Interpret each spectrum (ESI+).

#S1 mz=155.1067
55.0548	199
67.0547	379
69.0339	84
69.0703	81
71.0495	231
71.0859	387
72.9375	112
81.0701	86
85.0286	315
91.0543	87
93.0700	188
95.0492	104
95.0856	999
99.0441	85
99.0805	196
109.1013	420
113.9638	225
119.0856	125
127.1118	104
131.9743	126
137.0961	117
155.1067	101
Main product ions: 109.1013 C8H13+, 95.0856 C7H11+. The ion is C9H15O2+. (p = 1.00). Eluted at 3.4 min.

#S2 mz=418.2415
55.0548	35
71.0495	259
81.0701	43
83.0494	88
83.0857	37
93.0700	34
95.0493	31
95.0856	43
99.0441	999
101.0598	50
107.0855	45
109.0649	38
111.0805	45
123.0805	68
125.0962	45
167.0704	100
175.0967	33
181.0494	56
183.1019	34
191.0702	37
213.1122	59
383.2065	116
Fragment formulas: 383.2065 C20H31O7+, 213.1122 C11H17O4+, 167.0704 C9H11O3+, 99.0441 C5H7O2+, 83.0494 C5H7O+, 71.0495 C4H7O+. C20H36NO8+; most likely C20H32O8 as [M+NH4]+. No structure assigned. (p = 0.93). Eluted at 3.5 min.

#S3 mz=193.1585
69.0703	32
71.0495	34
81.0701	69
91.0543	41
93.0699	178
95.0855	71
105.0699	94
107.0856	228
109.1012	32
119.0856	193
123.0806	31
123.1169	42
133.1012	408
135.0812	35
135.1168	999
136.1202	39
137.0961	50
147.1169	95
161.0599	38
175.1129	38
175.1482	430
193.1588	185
Main product ions: 175.1482 C13H19+, 135.1168 C10H15+, 119.0856 C9H11+, 107.0856 C8H11+. C13H21O+; most likely C13H20O as [M+H]+. No structure assigned. (p = 0.80). Eluted at 3.5 min.
Structure candidates for C13H20O [M+H]+, most likely first: Ionone, CC(=O)C=CC1C(C)=CCCC1(C)C: 0.10; 1-(3-methyl-6-prop-1-en-2-ylcyclohex-2-en-1-yl)propan-2-one, C=C(C)C1CCC(C)=CC1CC(C)=O: 0.05; pseudoionone, CC(=O)C=CC=C(C)CCC=C(C)C: 0.04; none of these: 0.81

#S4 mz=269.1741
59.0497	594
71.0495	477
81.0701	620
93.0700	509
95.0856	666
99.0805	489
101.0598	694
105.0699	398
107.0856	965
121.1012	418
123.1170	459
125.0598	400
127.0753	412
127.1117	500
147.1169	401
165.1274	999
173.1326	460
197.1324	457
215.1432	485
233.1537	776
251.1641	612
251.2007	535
Assigned ions: 233.1537 C15H21O2+, 165.1274 C11H17O+, 107.0856 C8H11+, 101.0598 C5H9O2+. The ion is C15H25O4+. (p = 1.00). Eluted at 3.5 min.

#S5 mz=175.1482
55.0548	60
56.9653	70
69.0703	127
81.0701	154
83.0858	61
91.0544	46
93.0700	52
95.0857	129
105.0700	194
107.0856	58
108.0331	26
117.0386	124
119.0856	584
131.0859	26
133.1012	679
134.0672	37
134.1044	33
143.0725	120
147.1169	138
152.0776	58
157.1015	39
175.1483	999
Main product ions: 147.1169 C11H15+, 119.0856 C9H11+, 105.0700 C8H9+, 95.0857 C7H11+, 81.0701 C6H9+, 69.0703 C5H9+. The ion is C13H19+. (p = 1.00). Eluted at 3.5 min.

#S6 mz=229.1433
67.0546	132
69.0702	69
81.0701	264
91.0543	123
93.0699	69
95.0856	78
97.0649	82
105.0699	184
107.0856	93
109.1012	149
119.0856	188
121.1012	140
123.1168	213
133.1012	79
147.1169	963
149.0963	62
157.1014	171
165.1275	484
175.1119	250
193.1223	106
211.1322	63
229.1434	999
Assigned ions: 175.1119 C12H15O+, 165.1275 C11H17O+, 147.1169 C11H15+, 123.1168 C9H15+, 119.0856 C9H11+, 81.0701 C6H9+. Lipid FA 12:2;O2 (C12H20O4, [M+H]+), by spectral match. Belongs to fatty acid. Eluted at 3.5 min.

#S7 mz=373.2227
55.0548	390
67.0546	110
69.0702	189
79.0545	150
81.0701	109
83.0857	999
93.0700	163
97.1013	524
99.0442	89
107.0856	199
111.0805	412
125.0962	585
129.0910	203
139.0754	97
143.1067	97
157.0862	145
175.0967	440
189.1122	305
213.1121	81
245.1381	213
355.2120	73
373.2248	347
Assigned ions: 97.1013 C7H13+, 83.0857 C6H11+. Tentative composition C19H33O7+. (p = 0.88). Eluted at 3.5 min.

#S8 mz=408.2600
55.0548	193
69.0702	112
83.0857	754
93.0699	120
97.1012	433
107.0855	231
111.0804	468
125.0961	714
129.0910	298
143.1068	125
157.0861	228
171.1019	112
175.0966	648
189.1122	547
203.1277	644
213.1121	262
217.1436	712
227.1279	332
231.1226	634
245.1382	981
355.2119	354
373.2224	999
Peaks explained: 373.2224 C19H33O7+, 245.1382 C12H21O5+, 217.1436 C11H21O4+, 83.0857 C6H11+. C19H38NO8+; most likely C19H34O8 as [M+NH4]+. No structure assigned. (p = 0.99). Eluted at 3.5 min.

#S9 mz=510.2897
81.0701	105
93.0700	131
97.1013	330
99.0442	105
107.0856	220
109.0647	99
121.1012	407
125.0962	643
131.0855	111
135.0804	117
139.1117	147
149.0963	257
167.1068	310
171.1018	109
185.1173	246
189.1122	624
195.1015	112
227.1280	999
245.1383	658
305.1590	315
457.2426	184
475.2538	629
Main product ions: 245.1383 C12H21O5+, 227.1280 C12H19O4+. C23H44NO11+; most likely C23H40O11 as [M+NH4]+. No structure assigned. (p = 1.00). Eluted at 3.5 min.

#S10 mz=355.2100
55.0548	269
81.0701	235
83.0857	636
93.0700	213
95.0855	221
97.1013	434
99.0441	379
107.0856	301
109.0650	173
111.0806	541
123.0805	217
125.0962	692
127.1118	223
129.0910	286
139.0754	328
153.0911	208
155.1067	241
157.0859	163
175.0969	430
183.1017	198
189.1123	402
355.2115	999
Peaks explained: 111.0806 C7H11O+, 83.0857 C6H11+. Tentative composition C19H31O6+. (p = 0.88) Possibly an in-source product of S8. Eluted at 3.6 min.

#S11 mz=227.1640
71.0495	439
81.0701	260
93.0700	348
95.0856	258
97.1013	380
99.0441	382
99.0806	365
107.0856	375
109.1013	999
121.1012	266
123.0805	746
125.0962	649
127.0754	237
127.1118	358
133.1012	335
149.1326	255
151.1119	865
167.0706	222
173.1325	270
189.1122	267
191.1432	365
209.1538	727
Fragment formulas: 151.1119 C10H15O+, 109.1013 C8H13+. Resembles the [M+H]+ spectrum of 7-methylidene-10-oxo-4-propan-2-ylundec-5-enoic acid (C=C(C=CC(CCC(=O)O)C(C)C)CCC(C)=O, m/z 253.1798); the precursor differs by -C2H2. Formula C13H22O3, [M+H]+. The formula is firmer than the structure. Eluted at 3.6 min.

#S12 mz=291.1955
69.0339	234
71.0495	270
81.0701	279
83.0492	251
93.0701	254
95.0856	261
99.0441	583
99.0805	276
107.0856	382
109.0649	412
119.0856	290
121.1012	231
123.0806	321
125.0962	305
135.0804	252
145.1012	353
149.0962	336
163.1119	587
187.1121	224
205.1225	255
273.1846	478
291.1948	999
Fragments: 273.1846 C18H25O2+, 163.1119 C11H15O+, 109.0649 C7H9O+, 99.0441 C5H7O2+. The ion is C18H27O3+. (p = 1.00). Eluted at 3.6 min.

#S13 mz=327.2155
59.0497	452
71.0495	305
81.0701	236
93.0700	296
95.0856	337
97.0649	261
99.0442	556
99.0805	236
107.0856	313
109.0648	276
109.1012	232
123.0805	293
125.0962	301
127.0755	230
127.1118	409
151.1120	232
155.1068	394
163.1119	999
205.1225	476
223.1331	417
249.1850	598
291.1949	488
Fragments: 291.1949 C18H27O3+, 249.1850 C16H25O2+, 223.1331 C13H19O3+, 163.1119 C11H15O+, 99.0442 C5H7O2+, 59.0497 C3H7O+. The ion is C18H31O5+. (p = 0.99). Eluted at 3.6 min.

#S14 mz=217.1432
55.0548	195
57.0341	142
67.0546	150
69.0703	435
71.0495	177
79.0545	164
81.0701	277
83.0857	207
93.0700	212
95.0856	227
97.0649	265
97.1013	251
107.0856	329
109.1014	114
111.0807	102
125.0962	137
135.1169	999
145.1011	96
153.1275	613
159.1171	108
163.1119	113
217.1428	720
Fragment formulas: 153.1275 C10H17O+, 135.1169 C10H15+, 107.0856 C8H11+, 97.0649 C6H9O+, 81.0701 C6H9+, 69.0703 C5H9+. The ion is C11H21O4+. (p = 1.00). Eluted at 3.6 min.

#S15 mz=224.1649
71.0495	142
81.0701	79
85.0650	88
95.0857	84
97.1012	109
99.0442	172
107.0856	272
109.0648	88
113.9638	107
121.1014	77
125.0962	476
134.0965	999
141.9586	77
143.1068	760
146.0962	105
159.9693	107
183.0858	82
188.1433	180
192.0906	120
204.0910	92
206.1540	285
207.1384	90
Fragments: 143.1068 C8H15O2+, 134.0965 C9H12N+. The ion is C13H22NO2+. (p = 1.00). Eluted at 3.7 min.

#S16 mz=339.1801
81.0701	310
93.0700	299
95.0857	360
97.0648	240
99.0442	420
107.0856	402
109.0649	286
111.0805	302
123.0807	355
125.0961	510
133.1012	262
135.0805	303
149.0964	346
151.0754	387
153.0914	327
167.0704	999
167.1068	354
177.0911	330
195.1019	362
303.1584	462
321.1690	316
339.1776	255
Fragments: 303.1584 C18H23O4+, 167.0704 C9H11O3+, 107.0856 C8H11+, 99.0442 C5H7O2+. The ion is C18H27O6+. (p = 0.98). Eluted at 3.7 min.

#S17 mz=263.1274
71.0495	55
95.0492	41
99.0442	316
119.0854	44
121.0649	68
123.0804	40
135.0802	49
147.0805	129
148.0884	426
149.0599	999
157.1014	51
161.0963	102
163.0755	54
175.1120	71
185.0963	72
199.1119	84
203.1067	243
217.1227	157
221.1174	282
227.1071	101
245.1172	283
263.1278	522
Fragments: 245.1172 C15H17O3+, 221.1174 C13H17O3+, 149.0599 C9H9O2+, 99.0442 C5H7O2+. The ion is C15H19O4+. (p = 1.00). Eluted at 3.7 min.

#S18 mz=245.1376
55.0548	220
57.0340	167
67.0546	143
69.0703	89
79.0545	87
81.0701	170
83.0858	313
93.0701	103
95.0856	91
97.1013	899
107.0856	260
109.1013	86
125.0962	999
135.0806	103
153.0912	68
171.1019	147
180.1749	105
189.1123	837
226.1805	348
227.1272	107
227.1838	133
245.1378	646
Assigned ions: 189.1123 C9H17O4+, 97.1013 C7H13+, 83.0858 C6H11+. The ion is C12H21O5+. (p = 1.00). Eluted at 3.7 min.

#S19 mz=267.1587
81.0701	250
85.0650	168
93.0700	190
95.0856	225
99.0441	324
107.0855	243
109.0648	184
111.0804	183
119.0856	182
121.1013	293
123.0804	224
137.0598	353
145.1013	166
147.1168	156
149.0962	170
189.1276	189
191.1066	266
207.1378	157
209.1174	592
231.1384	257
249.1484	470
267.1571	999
Unknown. Eluted at 3.7 min.

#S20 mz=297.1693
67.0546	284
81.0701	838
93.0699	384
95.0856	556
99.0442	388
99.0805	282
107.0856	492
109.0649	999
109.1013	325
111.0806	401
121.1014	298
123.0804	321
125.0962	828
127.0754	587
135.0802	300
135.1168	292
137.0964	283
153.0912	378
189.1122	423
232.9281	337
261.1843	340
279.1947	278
The ion is C16H25O5+. This ion alone may not settle the call. (p = 0.95). Eluted at 3.7 min.

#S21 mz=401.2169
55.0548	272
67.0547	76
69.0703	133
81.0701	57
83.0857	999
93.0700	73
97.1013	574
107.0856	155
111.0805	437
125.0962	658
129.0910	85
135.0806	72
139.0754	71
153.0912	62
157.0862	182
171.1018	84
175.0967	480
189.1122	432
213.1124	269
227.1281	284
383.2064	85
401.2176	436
Fragment formulas: 227.1281 C12H19O4+, 189.1122 C9H17O4+, 175.0967 C8H15O4+, 111.0805 C7H11O+, 97.1013 C7H13+, 83.0857 C6H11+. Tentative composition C20H33O8+. (p = 0.70). Eluted at 3.7 min.

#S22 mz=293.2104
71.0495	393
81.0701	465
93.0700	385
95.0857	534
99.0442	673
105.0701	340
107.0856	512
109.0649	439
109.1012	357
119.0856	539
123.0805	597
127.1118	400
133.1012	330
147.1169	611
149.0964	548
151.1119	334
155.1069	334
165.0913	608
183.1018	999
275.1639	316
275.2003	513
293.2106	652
Fragment formulas: 183.1018 C10H15O3+, 147.1169 C11H15+, 99.0442 C5H7O2+. The ion is C18H29O3+. (p = 1.00). Eluted at 3.7 min.

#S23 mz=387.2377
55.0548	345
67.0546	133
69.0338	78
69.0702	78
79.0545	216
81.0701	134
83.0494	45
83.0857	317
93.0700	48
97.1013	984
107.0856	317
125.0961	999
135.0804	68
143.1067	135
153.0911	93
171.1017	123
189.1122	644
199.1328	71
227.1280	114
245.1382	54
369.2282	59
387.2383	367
Peaks explained: 189.1122 C9H17O4+, 107.0856 C8H11+, 97.1013 C7H13+, 83.0857 C6H11+, 79.0545 C6H7+, 55.0548 C4H7+. The ion is C20H35O7+. (p = 1.00). Eluted at 3.8 min.

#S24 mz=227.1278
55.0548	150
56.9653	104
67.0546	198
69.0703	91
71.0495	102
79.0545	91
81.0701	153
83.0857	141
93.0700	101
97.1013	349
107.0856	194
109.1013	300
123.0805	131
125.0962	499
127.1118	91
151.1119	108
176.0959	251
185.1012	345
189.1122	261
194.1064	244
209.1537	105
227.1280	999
Assigned ions: 189.1122 C9H17O4+, 109.1013 C8H13+, 97.1013 C7H13+, 67.0546 C5H7+. The ion is C12H19O4+. Possibly formed in the source. (p = 0.99). Eluted at 3.8 min.

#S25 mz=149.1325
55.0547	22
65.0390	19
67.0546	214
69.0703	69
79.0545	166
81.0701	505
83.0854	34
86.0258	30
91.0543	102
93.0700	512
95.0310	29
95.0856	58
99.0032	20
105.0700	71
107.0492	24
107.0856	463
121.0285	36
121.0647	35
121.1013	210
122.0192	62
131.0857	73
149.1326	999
Fragments: 107.0856 C8H11+, 93.0700 C7H9+, 81.0701 C6H9+, 67.0546 C5H7+. The ion is C11H17+. (p = 1.00). Eluted at 3.8 min.

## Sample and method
Sample origin: Homo sapiens
MS platform: Q Exactive
Clinical group: healthy
Method: C18 positive ESI, Q Exactive
Extract: ethanol-water (9:1)
Material: vagina
Project: Amerindians UrbanizationGradient
